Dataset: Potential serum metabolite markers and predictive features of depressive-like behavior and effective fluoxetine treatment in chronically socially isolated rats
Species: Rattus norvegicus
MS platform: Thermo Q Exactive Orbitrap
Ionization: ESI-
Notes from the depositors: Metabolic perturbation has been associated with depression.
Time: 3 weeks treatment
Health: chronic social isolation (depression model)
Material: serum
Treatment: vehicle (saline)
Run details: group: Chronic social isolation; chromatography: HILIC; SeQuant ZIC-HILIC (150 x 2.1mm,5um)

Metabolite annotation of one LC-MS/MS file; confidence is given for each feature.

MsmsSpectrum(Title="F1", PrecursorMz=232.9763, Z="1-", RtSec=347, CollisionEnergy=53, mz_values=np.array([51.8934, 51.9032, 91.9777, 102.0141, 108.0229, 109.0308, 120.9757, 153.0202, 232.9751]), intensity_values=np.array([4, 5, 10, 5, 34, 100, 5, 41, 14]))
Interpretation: The ion is C7H5O7S-. Likely class: Organic sulfuric acids and derivatives.
Peak assignments: m/z 108.0229 C6H4O2-• | m/z 109.0308 C6H5O2- (CO5S lost) | m/z 153.0202 C7H5O4- (SO3 lost) | m/z 232.9751 precursor

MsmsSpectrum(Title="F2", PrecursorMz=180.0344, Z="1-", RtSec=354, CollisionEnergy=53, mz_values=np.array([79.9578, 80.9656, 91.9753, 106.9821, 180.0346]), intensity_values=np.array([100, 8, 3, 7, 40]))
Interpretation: Ion C5H10NO4S-, likely [M-H]- of C5H11NO4S; structure open.
Peak assignments: m/z 80.9656 HO3S- (C5H9NO lost) | m/z 106.9821 C2H3O3S- (C3H7NO lost) | m/z 180.0346 precursor
Chance of each structure for C5H11NO4S [M-H]-: Acamprosate, CC(=O)NCCCS(=O)(=O)O: 18% | 2-(propanoylamino)ethanesulfonic acid, CCC(=O)NCCS(=O)(=O)O: 10% | 2-(2-oxopropylamino)ethanesulfonic acid, CC(=O)CNCCS(=O)(=O)O: 5% | other: 67%

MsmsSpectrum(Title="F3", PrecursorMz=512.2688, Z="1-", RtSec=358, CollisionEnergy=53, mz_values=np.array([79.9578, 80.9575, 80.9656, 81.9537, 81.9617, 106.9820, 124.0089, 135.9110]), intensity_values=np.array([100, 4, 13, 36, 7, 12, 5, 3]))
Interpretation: Ion C26H42NO7S-, likely [M-H]- of C26H43NO7S; structure open.
Peak assignments: m/z 80.9656 HO3S- | m/z 106.9820 C2H3O3S-
Chance of each structure for C26H43NO7S [M-H]-: CC(C=CC(=O)NCCS(=O)(=O)O)C1CCC2C3C(O)C(O)C4CC(O)CCC4(C)C3CCC12C: 15% | CC(CCC(=O)NCCS(=O)(=O)O)C1CCC2C3C(O)C=C4CC(O)CCC4(C)C3CC(O)C12C (in silico): 3% | other: 82%

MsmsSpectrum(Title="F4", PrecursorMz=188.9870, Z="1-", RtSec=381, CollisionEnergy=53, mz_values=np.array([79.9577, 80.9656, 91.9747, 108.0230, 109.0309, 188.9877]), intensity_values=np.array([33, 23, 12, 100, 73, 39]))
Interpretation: The ion is C6H5O5S-. Likely class: Benzene and substituted derivatives.
Peak assignments: m/z 80.9656 HO3S- (C6H4O2 lost) | m/z 108.0230 C6H4O2-• | m/z 188.9877 precursor

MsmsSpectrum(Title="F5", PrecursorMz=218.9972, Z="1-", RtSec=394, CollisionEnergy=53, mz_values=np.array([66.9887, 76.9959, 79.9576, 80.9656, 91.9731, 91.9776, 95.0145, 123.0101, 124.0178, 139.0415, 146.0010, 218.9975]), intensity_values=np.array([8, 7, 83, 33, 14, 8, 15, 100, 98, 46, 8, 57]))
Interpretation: Ion C7H7O6S-, likely [M-H]- of C7H8O6S; structure open. Likely class: Organic sulfuric acids and derivatives.
Peak assignments: m/z 80.9656 HO3S- (C7H6O3 lost) | m/z 95.0145 C5H3O2- (C2H4O4S lost) | m/z 124.0178 C6H4O3-• | m/z 218.9975 precursor
Chance of each structure for C7H8O6S [M-H]-: (4-hydroxy-2-methoxyphenyl) hydrogen sulfate, COc1cc(O)ccc1OS(=O)(=O)O: 14% | COc1cc(OS(=O)(=O)O)ccc1O (in silico): 9% | other: 77%

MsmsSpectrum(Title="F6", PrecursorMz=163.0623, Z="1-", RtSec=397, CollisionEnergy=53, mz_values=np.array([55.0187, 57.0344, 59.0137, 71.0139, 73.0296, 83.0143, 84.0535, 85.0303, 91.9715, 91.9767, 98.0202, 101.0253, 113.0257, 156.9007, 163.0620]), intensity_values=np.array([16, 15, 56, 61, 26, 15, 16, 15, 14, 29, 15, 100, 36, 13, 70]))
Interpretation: The ion is C6H11O5-.
Peak assignments: m/z 55.0187 C3H3O- (C3H8O4 lost) | m/z 57.0344 C3H5O- (C3H6O4 lost) | m/z 59.0137 C2H3O2- (C4H8O3 lost) | m/z 71.0139 C3H3O2- (C3H8O3 lost) | m/z 73.0296 C3H5O2- (C3H6O3 lost) | m/z 83.0143 C4H3O2- (C2H8O3 lost) | m/z 85.0303 C4H5O2- (C2H6O3 lost) | m/z 101.0253 C4H5O3- (C2H6O2 lost) | m/z 113.0257 C5H5O3- (CH6O2 lost) | m/z 163.0620 precursor

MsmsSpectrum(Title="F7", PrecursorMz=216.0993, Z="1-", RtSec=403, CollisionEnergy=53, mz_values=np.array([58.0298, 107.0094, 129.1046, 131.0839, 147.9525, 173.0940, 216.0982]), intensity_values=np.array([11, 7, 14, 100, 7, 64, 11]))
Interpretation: [M-H]- of C8H15N3O4: Acetylcitrulline, CC(=O)NC(CCCNC(N)=O)C(=O)O.
Peak assignments: m/z 58.0298 C2H4NO- (C6H10N2O3 lost) | m/z 129.1046 C6H13N2O- (C2HNO3 lost) | m/z 131.0839 C5H11N2O2- (C3H3NO2 lost) | m/z 173.0940 C7H13N2O3- (HNCO lost) | m/z 216.0982 precursor
Chance of each structure for C8H15N3O4 [M-H]-: Acetylcitrulline, CC(=O)NC(CCCNC(N)=O)C(=O)O: 95% | other: 5%

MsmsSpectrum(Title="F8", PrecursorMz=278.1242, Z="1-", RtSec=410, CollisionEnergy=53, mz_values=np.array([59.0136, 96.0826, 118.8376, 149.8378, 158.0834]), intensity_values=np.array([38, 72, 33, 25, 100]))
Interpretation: The ion is C11H20NO7-.
Peak assignments: m/z 59.0136 C2H3O2- | m/z 96.0826 C6H10N- (C5H10O7 lost) | m/z 158.0834 C7H12NO3- (C4H8O4 lost)
Chance of each structure for C11H21NO7 [M-H]-: CC(C)C(NCC(=O)C(O)C(O)C(O)CO)C(=O)O: 47% | N-(1-deoxy-fructopyranos-1-yl)-valine betaine, CC(C)C(NCC1(O)OCC(O)C(O)C1O)C(=O)O: 14% | O=CCOCCCNC1C(O)OC(CO)C(O)C1O: 4% | other: 35%

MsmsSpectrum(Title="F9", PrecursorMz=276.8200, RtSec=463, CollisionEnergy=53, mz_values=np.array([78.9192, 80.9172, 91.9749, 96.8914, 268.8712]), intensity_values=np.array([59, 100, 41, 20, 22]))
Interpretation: No annotation.

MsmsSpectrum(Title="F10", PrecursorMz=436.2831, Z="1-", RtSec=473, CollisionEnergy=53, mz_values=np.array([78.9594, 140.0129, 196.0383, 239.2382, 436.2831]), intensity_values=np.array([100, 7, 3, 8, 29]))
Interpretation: Ion C21H43NO6P-, likely [M-H]- of C21H44NO6P; structure open.
Peak assignments: m/z 78.9594 O3P- | m/z 140.0129 C2H7NO4P- | m/z 239.2382 C16H31O- (C5H12NO5P lost) | m/z 436.2831 precursor

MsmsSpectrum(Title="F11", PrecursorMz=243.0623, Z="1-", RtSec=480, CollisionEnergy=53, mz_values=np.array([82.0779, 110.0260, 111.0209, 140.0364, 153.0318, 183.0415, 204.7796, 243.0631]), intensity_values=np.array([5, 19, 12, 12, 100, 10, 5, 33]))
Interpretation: The ion is C9H11N2O6-. Likely class: Nucleoside and nucleotide analogues.
Peak assignments: m/z 110.0260 C5H4NO2- (C4H7NO4 lost) | m/z 111.0209 C4H3N2O2- (C5H8O4 lost) | m/z 140.0364 C6H6NO3- (C3H5NO3 lost) | m/z 153.0318 C6H5N2O3- (C3H6O3 lost) | m/z 183.0415 C7H7N2O4- (C2H4O2 lost) | m/z 243.0631 precursor

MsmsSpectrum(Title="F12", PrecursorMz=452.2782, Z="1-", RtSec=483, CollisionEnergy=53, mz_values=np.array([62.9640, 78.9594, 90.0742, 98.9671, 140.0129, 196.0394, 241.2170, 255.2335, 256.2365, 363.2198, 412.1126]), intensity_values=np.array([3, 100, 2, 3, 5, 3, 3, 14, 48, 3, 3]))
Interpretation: Level 3: LPE 16:0 | C21H44NO7P | [M-H]-.
Peak assignments: m/z 78.9594 O3P- | m/z 140.0129 C2H7NO4P- | m/z 255.2335 C16H31O2- (C5H12NO5P lost)

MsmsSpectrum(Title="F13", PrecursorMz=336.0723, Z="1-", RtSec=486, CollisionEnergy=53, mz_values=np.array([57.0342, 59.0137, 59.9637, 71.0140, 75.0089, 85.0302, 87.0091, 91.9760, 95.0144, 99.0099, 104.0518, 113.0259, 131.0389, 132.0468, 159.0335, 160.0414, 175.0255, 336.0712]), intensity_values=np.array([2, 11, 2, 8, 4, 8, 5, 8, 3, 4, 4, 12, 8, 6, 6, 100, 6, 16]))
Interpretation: Ion C15H14NO8-, likely [M-H]- of C15H15NO8; structure open. Likely class: Organooxygen compounds.
Peak assignments: m/z 59.0137 C2H3O2- | m/z 71.0140 C3H3O2- | m/z 75.0089 C2H3O3- | m/z 85.0302 C4H5O2- | m/z 87.0091 C3H3O3- | m/z 99.0099 C4H3O3- | m/z 132.0468 C8H6NO- | m/z 160.0414 C9H6NO2- (C6H8O6 lost) | m/z 175.0255 C6H7O6- (C9H7NO2 lost) | m/z 336.0712 precursor

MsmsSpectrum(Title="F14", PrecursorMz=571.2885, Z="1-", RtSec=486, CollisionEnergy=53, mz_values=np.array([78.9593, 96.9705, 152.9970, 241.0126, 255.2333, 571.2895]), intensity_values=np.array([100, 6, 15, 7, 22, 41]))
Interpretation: Fragments are those of a lysophosphatidylinositol. Mass fits LPI 16:0, C25H49O12P, as [M-H]-.
Peak assignments: m/z 78.9593 O3P- | m/z 96.9705 H2O4P- | m/z 152.9970 C3H6O5P- | m/z 241.0126 C6H10O8P- | m/z 255.2333 C16H31O2- | m/z 571.2895 precursor

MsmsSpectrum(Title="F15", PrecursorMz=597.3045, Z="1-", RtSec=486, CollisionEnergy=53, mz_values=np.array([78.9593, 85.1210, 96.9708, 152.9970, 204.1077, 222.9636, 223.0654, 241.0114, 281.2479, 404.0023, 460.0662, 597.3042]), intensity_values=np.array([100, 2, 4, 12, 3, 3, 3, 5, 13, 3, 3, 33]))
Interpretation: lysophosphatidylinositol; LPI 18:1; C27H51O12P; [M-H]-.
Peak assignments: m/z 78.9593 O3P- | m/z 96.9708 H2O4P- | m/z 152.9970 C3H6O5P- | m/z 597.3042 precursor

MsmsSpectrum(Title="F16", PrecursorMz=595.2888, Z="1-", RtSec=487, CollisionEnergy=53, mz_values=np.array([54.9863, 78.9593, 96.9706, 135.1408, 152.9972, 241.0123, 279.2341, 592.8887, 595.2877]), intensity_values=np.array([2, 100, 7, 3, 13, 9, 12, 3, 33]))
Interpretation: Fragments are those of a lysophosphatidylinositol. Mass fits LPI 18:2, C27H49O12P, as [M-H]-. Double-bond position and branching are not determined.
Peak assignments: m/z 78.9593 O3P- | m/z 96.9706 H2O4P- | m/z 152.9972 C3H6O5P- | m/z 241.0123 C6H10O8P- | m/z 279.2341 C18H31O2- | m/z 595.2877 precursor

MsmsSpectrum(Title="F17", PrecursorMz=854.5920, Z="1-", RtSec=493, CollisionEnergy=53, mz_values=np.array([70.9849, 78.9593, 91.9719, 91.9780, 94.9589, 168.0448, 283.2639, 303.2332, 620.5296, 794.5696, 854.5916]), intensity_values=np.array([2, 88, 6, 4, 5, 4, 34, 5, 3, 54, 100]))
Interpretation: Head-group and chain ions give phosphatidylcholine: PC 18:0_20:4, C46H84NO8P, [M+HCOO]-.
Peak assignments: m/z 78.9593 O3P- | m/z 303.2332 C20H31O2- | m/z 854.5916 precursor

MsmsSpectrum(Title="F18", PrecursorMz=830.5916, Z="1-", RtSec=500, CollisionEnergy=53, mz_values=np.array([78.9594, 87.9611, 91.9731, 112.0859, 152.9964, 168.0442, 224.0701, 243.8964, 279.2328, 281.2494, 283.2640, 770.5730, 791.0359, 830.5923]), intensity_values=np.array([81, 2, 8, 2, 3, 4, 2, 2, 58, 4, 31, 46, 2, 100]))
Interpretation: Lipid: PC 18:0_18:2 (C44H84NO8P, [M+HCOO]-).
Peak assignments: m/z 78.9594 O3P- | m/z 168.0442 C4H11NO4P- | m/z 281.2494 C18H33O2- | m/z 770.5730 C43H81NO8P- (C2H4O2 lost) | m/z 830.5923 precursor
